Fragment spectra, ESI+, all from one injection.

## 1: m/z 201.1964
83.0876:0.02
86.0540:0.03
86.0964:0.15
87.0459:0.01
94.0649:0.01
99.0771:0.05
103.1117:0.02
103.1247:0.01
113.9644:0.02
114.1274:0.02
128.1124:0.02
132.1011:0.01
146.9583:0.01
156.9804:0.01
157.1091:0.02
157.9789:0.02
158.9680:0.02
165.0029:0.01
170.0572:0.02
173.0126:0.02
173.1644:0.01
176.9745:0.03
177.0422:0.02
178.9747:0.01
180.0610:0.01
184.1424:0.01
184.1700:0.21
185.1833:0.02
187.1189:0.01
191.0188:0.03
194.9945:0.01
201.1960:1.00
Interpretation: Likely formula C11H24N2O ([M+H]+, ion C11H25N2O+). Confidence 0.93. Elutes at 130 s.
Peaks: 201.1960: C11H25N2O+ (precursor); 184.1700: C11H22NO+; 173.1644: C9H21N2O+; 114.1274: C7H16N+; 103.1117: C6H15O+; 94.0649: C6H8N+; 86.0964: C5H12N+

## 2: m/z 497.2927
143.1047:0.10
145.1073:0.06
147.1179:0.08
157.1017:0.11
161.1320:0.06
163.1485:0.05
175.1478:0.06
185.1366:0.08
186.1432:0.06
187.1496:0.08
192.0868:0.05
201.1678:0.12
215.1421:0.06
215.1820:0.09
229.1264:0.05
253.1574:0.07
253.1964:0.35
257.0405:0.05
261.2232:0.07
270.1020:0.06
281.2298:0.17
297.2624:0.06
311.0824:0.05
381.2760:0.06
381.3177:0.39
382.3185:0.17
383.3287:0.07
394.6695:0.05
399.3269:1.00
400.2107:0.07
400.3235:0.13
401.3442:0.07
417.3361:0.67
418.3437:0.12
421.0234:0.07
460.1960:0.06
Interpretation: Ion formula C27H45O6S+; adduct and structure open. Confidence 0.97. Elutes at 247 s.
Peaks: 417.3361: C27H45O3+; 401.3442: C27H45O2+; 399.3269: C27H43O2+; 381.3177: C24H45OS+; 297.2624: C19H37S+; 281.2298: C18H33S+; 253.1964: C19H25+; 253.1574: C18H21O+; 229.1264: C12H21O2S+; 215.1820: C13H27S+; 215.1421: C15H19O+; 201.1678: C12H25S+; 187.1496: C14H19+; 185.1366: C11H21S+; 175.1478: C13H19+; 163.1485: C12H19+; 161.1320: C12H17+; 157.1017: C12H13+; 147.1179: C11H15+

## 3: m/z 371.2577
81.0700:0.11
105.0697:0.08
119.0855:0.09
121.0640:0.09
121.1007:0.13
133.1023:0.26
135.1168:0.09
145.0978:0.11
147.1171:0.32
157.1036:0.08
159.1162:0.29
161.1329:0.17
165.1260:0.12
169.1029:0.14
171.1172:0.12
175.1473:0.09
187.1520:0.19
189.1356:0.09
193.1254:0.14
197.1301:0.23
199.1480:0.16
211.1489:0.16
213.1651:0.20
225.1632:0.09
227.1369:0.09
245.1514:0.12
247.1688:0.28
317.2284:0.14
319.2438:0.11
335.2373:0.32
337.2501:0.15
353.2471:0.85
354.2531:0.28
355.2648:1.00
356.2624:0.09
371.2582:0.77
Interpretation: Level 3: related to the [M+H-2H2O]+ ion of 3a,4b,7a-trihydroxy-5b-cholanoic acid, CC(CCC(=O)O)C1CCC2C3C(O)CC4C(O)C(O)CCC4(C)C3CCC12C, with -H2 (-2.0157 Da). Ion formula C24H35O3+. The link is tentative. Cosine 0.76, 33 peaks. Elutes at 253 s.
Peaks: 371.2582: C24H35O3+ (precursor); 353.2471: C24H33O2+; 335.2373: C24H31O+; 317.2284: C24H29+; 247.1688: C16H23O2+; 225.1632: C17H21+; 213.1651: C16H21+; 211.1489: C16H19+; 199.1480: C15H19+; 175.1473: C13H19+; 171.1172: C13H15+; 161.1329: C12H17+; 159.1162: C12H15+; 147.1171: C11H15+; 135.1168: C10H15+; 133.1023: C10H13+; 121.1007: C9H13+; 119.0855: C9H11+; 105.0697: C8H9+

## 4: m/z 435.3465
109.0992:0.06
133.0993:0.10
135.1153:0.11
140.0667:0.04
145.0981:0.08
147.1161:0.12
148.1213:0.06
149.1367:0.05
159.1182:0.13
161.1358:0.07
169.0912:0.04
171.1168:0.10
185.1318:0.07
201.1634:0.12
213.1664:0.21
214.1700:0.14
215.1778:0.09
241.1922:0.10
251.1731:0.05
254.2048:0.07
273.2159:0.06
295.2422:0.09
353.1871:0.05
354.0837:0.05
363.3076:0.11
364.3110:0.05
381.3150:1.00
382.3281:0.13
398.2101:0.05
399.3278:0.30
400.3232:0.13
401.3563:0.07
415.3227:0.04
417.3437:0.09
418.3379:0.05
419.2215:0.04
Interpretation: Ion formula C27H47O4+; adduct and structure open. Class: Steroids and steroid derivatives. Confidence 1.00. Elutes at 276 s.
Peaks: 399.3278: C27H43O2+; 381.3150: C27H41O+; 201.1634: C15H21+; 185.1318: C14H17+; 171.1168: C13H15+; 147.1161: C11H15+

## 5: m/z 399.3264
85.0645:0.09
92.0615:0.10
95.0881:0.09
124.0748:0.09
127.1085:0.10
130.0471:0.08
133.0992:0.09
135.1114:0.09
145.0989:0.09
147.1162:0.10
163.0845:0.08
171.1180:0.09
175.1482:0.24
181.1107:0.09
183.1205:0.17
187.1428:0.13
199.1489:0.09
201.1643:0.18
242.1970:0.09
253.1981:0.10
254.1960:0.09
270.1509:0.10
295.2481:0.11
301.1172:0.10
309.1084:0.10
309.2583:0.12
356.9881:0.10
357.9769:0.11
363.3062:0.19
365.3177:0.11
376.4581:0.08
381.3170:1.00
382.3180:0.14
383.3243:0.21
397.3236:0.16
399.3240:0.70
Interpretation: Ion formula C27H43O2+; adduct and structure open. Class: Steroids and steroid derivatives. May be an in-source fragment. Confidence 0.99. Elutes at 276 s.
Peaks: 399.3240: C27H43O2+ (precursor); 381.3170: C27H41O+; 363.3062: C27H39+; 309.2583: C23H33+; 201.1643: C15H21+; 199.1489: C15H19+; 175.1482: C13H19+; 171.1180: C13H15+; 147.1162: C11H15+; 85.0645: C5H9O+

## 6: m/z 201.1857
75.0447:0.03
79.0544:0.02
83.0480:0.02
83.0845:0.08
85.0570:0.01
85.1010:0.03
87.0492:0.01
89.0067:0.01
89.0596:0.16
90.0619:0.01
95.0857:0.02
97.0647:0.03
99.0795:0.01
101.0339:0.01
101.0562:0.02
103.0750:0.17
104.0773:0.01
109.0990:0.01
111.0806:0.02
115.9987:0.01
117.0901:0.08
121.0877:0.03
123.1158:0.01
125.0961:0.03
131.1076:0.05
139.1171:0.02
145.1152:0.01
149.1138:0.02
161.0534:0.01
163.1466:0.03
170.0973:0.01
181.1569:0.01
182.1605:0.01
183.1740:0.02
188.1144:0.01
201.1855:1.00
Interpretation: Ion formula C12H25O2+; adduct and structure open. Class: Fatty Acyls. Confidence 1.00. Elutes at 366 s.
Peaks: 201.1855: C12H25O2+ (precursor); 183.1740: C12H23O+; 131.1076: C7H15O2+; 123.1158: C9H15+; 117.0901: C6H13O2+; 103.0750: C5H11O2+; 99.0795: C6H11O+; 97.0647: C6H9O+; 95.0857: C7H11+; 85.1010: C6H13+; 83.0845: C6H11+; 79.0544: C6H7+; 75.0447: C3H7O2+

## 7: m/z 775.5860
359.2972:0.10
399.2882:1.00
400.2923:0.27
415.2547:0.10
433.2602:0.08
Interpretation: Ion formula C48H80NaO6+; adduct and structure open. Class: Steroids and steroid derivatives. Confidence 1.00. Elutes at 369 s.
Peaks: 433.2602: C25H37O6+; 359.2972: C24H39O2+

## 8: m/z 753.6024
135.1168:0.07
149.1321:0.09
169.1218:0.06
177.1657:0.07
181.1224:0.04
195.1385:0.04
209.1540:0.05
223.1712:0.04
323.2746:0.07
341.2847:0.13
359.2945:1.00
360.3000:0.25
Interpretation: Ion formula C48H81O6+; adduct and structure open. Class: Steroids and steroid derivatives. Confidence 1.00. Elutes at 370 s.
Peaks: 359.2945: C24H39O2+; 341.2847: C24H37O+; 323.2746: C24H35+; 209.1540: C13H21O2+; 195.1385: C12H19O2+; 181.1224: C11H17O2+; 169.1218: C10H17O2+; 149.1321: C11H17+; 135.1168: C10H15+

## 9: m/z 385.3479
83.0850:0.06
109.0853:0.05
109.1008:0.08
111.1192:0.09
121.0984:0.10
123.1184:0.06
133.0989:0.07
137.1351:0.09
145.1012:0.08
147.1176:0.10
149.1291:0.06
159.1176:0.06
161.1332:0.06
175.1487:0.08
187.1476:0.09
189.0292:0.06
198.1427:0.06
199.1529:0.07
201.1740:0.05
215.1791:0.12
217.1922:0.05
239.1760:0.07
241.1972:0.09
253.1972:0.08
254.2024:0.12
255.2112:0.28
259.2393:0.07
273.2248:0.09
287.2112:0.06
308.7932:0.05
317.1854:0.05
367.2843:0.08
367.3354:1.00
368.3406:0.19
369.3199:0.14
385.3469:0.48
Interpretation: Ion formula C27H45O+; adduct and structure open. Class: Steroids and steroid derivatives. Confidence 1.00. Elutes at 372 s.
Peaks: 385.3469: C27H45O+ (precursor); 367.3354: C27H43+; 255.2112: C19H27+; 254.2024: C19H26+•; 215.1791: C16H23+; 187.1476: C14H19+; 175.1487: C13H19+; 161.1332: C12H17+; 159.1176: C12H15+; 147.1176: C11H15+; 145.1012: C11H13+; 109.1008: C8H13+; 83.0850: C6H11+

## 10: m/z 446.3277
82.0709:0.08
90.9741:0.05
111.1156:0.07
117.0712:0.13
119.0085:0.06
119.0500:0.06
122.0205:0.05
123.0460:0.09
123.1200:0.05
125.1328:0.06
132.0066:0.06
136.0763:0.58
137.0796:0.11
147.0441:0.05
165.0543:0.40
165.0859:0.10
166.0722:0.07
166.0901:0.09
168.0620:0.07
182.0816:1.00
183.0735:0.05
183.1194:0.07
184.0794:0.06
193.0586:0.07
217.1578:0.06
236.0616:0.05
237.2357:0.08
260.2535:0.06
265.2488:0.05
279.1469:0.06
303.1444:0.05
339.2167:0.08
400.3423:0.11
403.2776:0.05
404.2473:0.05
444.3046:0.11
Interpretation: Ion formula C27H44NO4+; adduct and structure open. Class: Carboxylic acids and derivatives. Confidence 1.00. Elutes at 415 s.
Peaks: 217.1578: C15H21O+; 182.0816: C9H12NO3+; 165.0543: C9H9O3+; 147.0441: C9H7O2+; 136.0763: C8H10NO+; 125.1328: C9H17+; 119.0500: C8H7O+

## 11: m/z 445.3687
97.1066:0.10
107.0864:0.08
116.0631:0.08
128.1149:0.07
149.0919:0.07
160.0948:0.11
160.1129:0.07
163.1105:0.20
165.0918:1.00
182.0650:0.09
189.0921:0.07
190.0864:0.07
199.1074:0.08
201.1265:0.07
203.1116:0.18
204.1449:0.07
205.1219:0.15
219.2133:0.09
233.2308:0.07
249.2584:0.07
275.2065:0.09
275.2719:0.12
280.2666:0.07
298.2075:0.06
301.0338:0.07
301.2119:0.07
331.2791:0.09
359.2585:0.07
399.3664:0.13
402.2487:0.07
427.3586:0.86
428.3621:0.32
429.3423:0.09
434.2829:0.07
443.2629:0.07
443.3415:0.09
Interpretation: Ion formula C29H49O3+; adduct and structure open. Class: Prenol lipids. Confidence 0.96. Elutes at 439 s.
Peaks: 427.3586: C29H47O2+; 359.2585: C23H35O3+; 275.2719: C20H35+; 249.2584: C18H33+; 205.1219: C13H17O2+; 201.1265: C14H17O+; 189.0921: C12H13O2+; 165.0918: C10H13O2+; 107.0864: C8H11+

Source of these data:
Source: Homo sapiens
MS platform: impact
Clinical group: healthy
Extract: ethanol-water (9:1)
Time: day 24
Method: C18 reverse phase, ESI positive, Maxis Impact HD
Material: feces
Data set: Malawi Legume Study
